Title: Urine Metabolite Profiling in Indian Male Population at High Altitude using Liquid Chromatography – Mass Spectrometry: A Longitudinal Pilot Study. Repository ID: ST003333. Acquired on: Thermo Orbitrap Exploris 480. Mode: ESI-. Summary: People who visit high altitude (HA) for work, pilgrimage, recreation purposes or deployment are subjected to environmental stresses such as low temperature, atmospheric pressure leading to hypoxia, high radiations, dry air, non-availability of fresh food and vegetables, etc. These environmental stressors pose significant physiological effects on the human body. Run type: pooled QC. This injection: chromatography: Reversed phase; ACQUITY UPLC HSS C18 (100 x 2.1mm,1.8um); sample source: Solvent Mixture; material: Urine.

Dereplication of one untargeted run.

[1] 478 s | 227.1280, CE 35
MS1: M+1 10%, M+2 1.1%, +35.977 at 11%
227.1281; 0.52 <precursor>,
210.1205; 0.01,
209.1175; 0.08 <C12H17O3->,
188.0488; 0.01,
184.1420; 0.11,
183.1384; 1.00 <C11H19O2->,
181.0715; 0.02,
177.1120; 0.01,
165.1279; 0.09 <C11H17O->,
154.0230; 0.01,
147.0809; 0.02,
99.0084; 0.03,
98.0006; 0.14 <C4H2O3-•>,
79.9571; 0.04,
73.0292; 0.03,
70.0315; 0.01,
59.0136; 0.04
ID: Ion C12H19O4-, likely [M-H]- of C12H20O4; structure open. Class: Fatty Acyls.

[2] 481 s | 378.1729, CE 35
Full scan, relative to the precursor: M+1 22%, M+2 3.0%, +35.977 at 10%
299.1657; 0.05,
299.1473; 0.20,
299.0556; 0.05,
298.1438; 1.00 <C18H20NO3->,
291.2327; 0.02,
286.2925; 0.01,
213.0555; 0.01,
175.1123; 0.12 <C12H15O->,
163.0259; 0.03,
162.0224; 0.91 <C5H8NO3S->,
159.8303; 0.01,
143.9274; 0.01,
109.0293; 0.01,
86.9971; 0.01,
85.0487; 0.02,
84.0451; 0.35 <C4H6NO->,
79.9571; 0.02,
73.0115; 0.06 <C3H5S->
ID: Formula C20H29NO4S ([M-H]-), rings plus double bonds: 7. No structure assigned.

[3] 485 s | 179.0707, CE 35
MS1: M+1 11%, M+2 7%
179.0707; 0.82 <precursor>,
144.8711; 0.03,
136.0844; 0.08,
135.0812; 1.00 <C9H11O->,
135.0641; 0.24,
134.0607; 0.04,
120.0575; 0.02,
119.0498; 0.02,
59.0136; 0.01
ID: Ion C10H11O3-, likely [M-H]- of C10H12O3; structure open.

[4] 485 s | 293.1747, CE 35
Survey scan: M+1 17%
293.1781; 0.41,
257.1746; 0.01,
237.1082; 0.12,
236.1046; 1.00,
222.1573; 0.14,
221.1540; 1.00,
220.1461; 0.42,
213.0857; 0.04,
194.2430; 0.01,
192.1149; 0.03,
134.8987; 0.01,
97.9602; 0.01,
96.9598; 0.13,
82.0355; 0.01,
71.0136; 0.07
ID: No confident match or formula.

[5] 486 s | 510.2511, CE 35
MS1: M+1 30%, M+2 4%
510.2514; 1.00 <precursor>,
466.2627; 0.01,
431.2976; 0.02,
430.2950; 0.11 <C26H40NO4->,
412.2841; 0.02,
335.2211; 0.01,
113.0239; 0.01,
96.9597; 0.67 <HO4S->,
85.0292; 0.01,
74.0244; 0.03 <C2H4NO2->
ID: Ion C26H40NO7S-, likely [M-H]- of C26H41NO7S; structure open. Class: Steroids and steroid derivatives.
Candidates for C26H41NO7S [M-H]-, with the chance of each: CC(CCC(=O)NCC(=O)O)C1CCC2C3CC=C4CC(OS(=O)(=O)O)CCC4(C)C3CCC12C 0.49; other 0.51

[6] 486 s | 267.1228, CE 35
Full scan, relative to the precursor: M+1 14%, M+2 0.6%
267.1232; 0.05 <precursor>,
249.1124; 0.01,
224.1367; 0.15,
223.1333; 1.00 <C13H19O3->,
205.1227; 0.02,
180.1471; 0.06,
179.1435; 0.56 <C12H19O->
ID: Ion C14H19O5-, likely [M-H]- of C14H20O5; structure open.
Candidates for C14H20O5 [M-H]-, with the chance of each: CCCCCc1oc(CCC(=O)O)c(C(=O)O)c1C 0.45; 2-(2-carboxyethyl)-4,5-dipropylfuran-3-carboxylic acid, CCCc1oc(CCC(=O)O)c(C(=O)O)c1CCC 0.04; other 0.51

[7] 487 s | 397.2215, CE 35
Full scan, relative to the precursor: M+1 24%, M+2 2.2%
397.2223; 0.47 <precursor>,
193.0349; 0.06 <C6H9O7->,
133.0139; 0.05 <C4H5O5->,
129.0190; 0.06 <C5H5O4->,
113.0241; 0.65 <C5H5O3->,
103.0033; 0.10 <C3H3O4->,
101.0241; 0.07 <C4H5O3->,
99.0085; 0.07 <C4H3O3->,
95.0136; 0.09 <C5H3O2->,
89.0241; 0.10 <C3H5O3->,
87.0084; 0.16 <C3H3O3->,
85.0292; 0.75 <C4H5O2->,
75.0085; 1.00 <C2H3O3->,
73.0292; 0.06 <C3H5O2->,
72.9929; 0.21 <C2HO3->,
71.0136; 0.23 <C3H3O2->,
59.0136; 0.22 <C2H3O2->,
57.0344; 0.08 <C3H5O->
ID: Ion C21H33O7-, likely [M-H]- of C21H34O7; structure open.
Candidates for C21H34O7 [M-H]-, with the chance of each: CC1=CC(OC2OC(C(=O)O)C(O)C(O)C2O)C2C(C)CCC(C(C)C)C2C1 0.09; CC(C)=CCCC(C)=CCCC(C)=CCOC1OC(C(=O)O)C(O)C(O)C1O 0.04; other 0.87

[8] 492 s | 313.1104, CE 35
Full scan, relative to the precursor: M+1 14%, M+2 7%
313.1104; 0.63 <precursor>,
295.1905; 0.01,
269.2118; 0.02,
251.2009; 0.02,
234.1572; 0.13,
233.1538; 1.00 <C15H21O2->,
215.1438; 0.02,
133.0658; 0.01,
101.0238; 0.01,
80.9649; 0.03,
79.9570; 0.30
ID: Ion C15H21O5S-, likely [M-H]- of C15H22O5S; structure open.

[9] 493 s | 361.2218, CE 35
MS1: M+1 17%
361.2222; 0.42 <precursor>,
301.2009; 0.03 <C16H29O5->,
157.0139; 0.05 <C6H5O5->,
132.0064; 0.03,
129.0192; 0.04 <C5H5O4->,
116.0114; 0.03,
113.0241; 0.34 <C5H5O3->,
112.0163; 0.07,
99.0084; 0.04 <C4H3O3->,
95.0135; 0.10 <C5H3O2->,
87.0085; 0.05 <C3H3O3->,
85.0292; 0.70 <C4H5O2->,
83.0136; 0.04 <C4H3O2->,
75.0085; 1.00 <C2H3O3->,
72.9929; 0.05 <C2HO3->,
71.0136; 0.09 <C3H3O2->,
59.0136; 0.07 <C2H3O2->,
57.0344; 0.11 <C3H5O->
ID: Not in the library, but it fragments like Androsterone glucuronide (CC12CCC3C(CCC4CC(OC5OC(C(=O)O)C(O)C(O)C5O)CCC43C)C1CCC2=O) offset by -104.0262 = -C7H4O. That gives C18H34O7 ([M-H]-).

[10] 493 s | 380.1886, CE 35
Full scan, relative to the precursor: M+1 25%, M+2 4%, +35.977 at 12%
300.1682; 0.03,
273.0711; 0.01,
205.1588; 0.02,
177.1282; 0.03,
163.0258; 0.05,
162.0225; 1.00 <C5H8NO3S->,
85.0488; 0.01,
84.0452; 0.43 <C4H6NO->,
73.9241; 0.01,
73.0115; 0.07 <C3H5S->,
59.0138; 0.02,
57.0345; 0.06 <C3H5O->
ID: Ion C20H30NO4S-, likely [M-H]- of C20H31NO4S; structure open. Class: Carboxylic acids and derivatives.
Candidates for C20H31NO4S [M-H]-, with the chance of each: CC(=O)NC(CSCc1cc(C(C)(C)C)c(O)c(C(C)(C)C)c1)C(=O)O 0.19; other 0.81

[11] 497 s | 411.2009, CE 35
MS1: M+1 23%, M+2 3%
236.1727; 0.13,
235.1695; 1.00 <C15H23O2->,
175.0239; 0.04,
129.0189; 0.08 <C5H5O4->,
117.0189; 0.11 <C4H5O4->,
115.0034; 0.04 <C4H3O4->,
113.0241; 0.77 <C5H5O3->,
103.0033; 0.08 <C3H3O4->,
99.0084; 0.18 <C4H3O3->,
95.0135; 0.16 <C5H3O2->,
89.0242; 0.07 <C3H5O3->,
87.0085; 0.07 <C3H3O3->,
85.0292; 0.58 <C4H5O2->,
75.0085; 0.17 <C2H3O3->,
72.9930; 0.06 <C2HO3->,
71.0136; 0.13 <C3H3O2->,
59.0136; 0.31 <C2H3O2->,
57.0344; 0.04
ID: Ion C21H31O8-, likely [M-H]- of C21H32O8; structure open.
Candidates for C21H32O8 [M-H]-, with the chance of each: CC(C)=CCCC(C)=CCCC(C)=CC(=O)OC1OC(C(=O)O)C(O)C(O)C1O (in silico) 0.12; other 0.88

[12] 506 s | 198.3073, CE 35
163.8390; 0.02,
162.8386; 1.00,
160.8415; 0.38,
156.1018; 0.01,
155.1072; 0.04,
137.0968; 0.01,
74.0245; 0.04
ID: Unassigned.

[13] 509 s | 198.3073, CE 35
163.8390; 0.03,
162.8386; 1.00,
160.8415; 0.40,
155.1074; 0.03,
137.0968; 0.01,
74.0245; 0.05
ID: Unassigned.

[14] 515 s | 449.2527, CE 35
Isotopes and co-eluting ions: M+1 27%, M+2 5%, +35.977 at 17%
449.2532; 1.00 <precursor>,
431.2428; 0.04 <C25H35O6->,
389.2328; 0.01,
175.0240; 0.02 <C6H7O6->,
157.0140; 0.03 <C6H5O5->,
132.0063; 0.01,
129.0189; 0.02 <C5H5O4->,
117.0190; 0.01,
115.0032; 0.01,
113.0241; 0.15 <C5H5O3->,
112.0162; 0.02,
95.0136; 0.03 <C5H3O2->,
85.0292; 0.16 <C4H5O2->,
83.0136; 0.02 <C4H3O2->,
75.0085; 0.29 <C2H3O3->,
71.0136; 0.03 <C3H3O2->,
59.0137; 0.02 <C2H3O2->,
50.0287; 0.01
ID: Composition C25H37O7-; not identified further.

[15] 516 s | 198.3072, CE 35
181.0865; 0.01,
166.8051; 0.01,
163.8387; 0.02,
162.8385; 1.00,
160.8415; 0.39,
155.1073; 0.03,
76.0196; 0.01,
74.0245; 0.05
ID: Unassigned.

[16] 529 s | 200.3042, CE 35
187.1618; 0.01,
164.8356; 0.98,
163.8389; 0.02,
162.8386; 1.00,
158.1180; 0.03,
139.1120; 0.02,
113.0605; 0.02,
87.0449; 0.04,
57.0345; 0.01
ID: Not annotated.

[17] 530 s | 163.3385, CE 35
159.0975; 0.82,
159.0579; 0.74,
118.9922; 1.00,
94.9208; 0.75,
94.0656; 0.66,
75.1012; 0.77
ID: No confident match or formula.

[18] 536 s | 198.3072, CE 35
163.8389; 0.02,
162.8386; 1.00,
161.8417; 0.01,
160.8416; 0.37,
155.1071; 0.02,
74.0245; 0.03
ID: Unknown.

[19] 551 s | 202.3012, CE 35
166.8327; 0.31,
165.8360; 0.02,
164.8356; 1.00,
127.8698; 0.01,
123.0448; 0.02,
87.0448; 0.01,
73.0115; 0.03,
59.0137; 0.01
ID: No annotation.

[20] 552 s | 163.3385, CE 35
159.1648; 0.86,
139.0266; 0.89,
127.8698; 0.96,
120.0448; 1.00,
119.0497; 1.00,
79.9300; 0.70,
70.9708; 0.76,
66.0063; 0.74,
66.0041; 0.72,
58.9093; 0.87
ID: No confident match or formula.

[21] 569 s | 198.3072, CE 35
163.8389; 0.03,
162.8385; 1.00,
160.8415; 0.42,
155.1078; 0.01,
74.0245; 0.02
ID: No confident match or formula.

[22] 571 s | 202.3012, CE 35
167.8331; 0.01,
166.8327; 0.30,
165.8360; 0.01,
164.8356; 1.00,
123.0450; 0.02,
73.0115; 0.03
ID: Not annotated.

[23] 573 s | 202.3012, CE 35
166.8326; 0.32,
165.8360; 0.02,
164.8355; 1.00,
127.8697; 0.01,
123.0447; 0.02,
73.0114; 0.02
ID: Not annotated.

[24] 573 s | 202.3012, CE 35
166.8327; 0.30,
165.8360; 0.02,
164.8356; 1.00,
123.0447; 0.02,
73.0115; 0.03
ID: No annotation.

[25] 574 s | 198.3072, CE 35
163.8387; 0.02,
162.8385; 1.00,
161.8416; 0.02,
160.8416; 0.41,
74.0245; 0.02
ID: No confident match or formula.

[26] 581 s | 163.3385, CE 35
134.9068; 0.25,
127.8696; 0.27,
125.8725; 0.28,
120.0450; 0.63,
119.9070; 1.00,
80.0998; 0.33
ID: Unknown.

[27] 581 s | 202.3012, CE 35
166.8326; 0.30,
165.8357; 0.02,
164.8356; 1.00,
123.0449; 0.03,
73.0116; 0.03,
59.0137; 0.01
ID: Unassigned.

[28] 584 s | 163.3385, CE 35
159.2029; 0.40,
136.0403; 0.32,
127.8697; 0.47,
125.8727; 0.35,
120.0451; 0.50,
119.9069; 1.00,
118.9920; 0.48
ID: No confident match or formula.

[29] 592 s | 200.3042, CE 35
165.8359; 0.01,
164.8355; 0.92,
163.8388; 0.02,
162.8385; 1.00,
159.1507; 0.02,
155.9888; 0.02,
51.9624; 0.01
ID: No annotation.
